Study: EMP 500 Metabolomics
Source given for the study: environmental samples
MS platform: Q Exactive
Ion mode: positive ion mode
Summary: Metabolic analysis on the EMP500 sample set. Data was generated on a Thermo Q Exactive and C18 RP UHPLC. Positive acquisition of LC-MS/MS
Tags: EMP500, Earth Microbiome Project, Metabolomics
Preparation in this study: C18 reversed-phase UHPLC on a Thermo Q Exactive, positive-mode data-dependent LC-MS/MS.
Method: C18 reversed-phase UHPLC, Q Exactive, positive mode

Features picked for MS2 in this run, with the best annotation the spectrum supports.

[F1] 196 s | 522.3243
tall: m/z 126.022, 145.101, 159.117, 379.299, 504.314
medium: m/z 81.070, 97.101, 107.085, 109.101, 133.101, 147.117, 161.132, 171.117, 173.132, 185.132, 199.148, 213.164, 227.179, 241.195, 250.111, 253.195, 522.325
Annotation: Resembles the [M+H-2H2O]+ spectrum of Taurocholic acid (CC(CCC(=O)NCCS(=O)(=O)O)C1CCC2C3C(O)CC4CC(O)CCC4(C)C3CC(O)C12C, m/z 480.2778); the precursor differs by +C3H6. 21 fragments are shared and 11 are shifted. Ion formula C29H48NO5S+. The link is tentative.
Peak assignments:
  81.070 C6H9+
  107.085 C8H11+
  109.101 C8H13+
  126.022 C2H8NO3S+
  133.101 C10H13+
  145.101 C11H13+
  147.117 C11H15+
  159.117 C12H15+
  161.132 C12H17+
  171.117 C13H15+
  173.132 C13H17+
  185.132 C14H17+
  199.148 C15H19+
  213.164 C16H21+
  227.179 C17H23+
  241.195 C18H25+
  250.111 C10H20NO4S+
  253.195 C19H25+
  379.299 C27H39O+
  504.314 C29H46NO4S+
  522.325 precursor

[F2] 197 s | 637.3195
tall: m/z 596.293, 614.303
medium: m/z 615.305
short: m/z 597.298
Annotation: Unknown.

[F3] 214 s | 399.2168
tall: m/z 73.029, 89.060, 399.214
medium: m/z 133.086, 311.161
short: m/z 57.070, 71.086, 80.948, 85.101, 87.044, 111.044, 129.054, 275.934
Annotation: No confident match or formula.

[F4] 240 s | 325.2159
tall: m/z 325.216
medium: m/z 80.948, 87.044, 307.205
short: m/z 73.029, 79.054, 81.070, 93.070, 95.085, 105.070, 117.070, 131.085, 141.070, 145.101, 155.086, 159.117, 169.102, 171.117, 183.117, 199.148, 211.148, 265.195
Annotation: The ion is C22H29O2+.
Peak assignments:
  73.029 C3H5O2+
  79.054 C6H7+
  81.070 C6H9+
  87.044 C4H7O2+
  93.070 C7H9+
  95.085 C7H11+
  105.070 C8H9+
  117.070 C9H9+
  131.085 C10H11+
  141.070 C11H9+
  145.101 C11H13+
  155.086 C12H11+
  159.117 C12H15+
  171.117 C13H15+
  183.117 C14H15+
  199.148 C15H19+
  211.148 C16H19+
  265.195 C20H25+
  307.205 C22H27O+
  325.216 precursor

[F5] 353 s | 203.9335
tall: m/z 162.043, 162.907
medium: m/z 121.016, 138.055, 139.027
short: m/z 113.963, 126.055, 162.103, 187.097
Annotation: No confident match or formula.
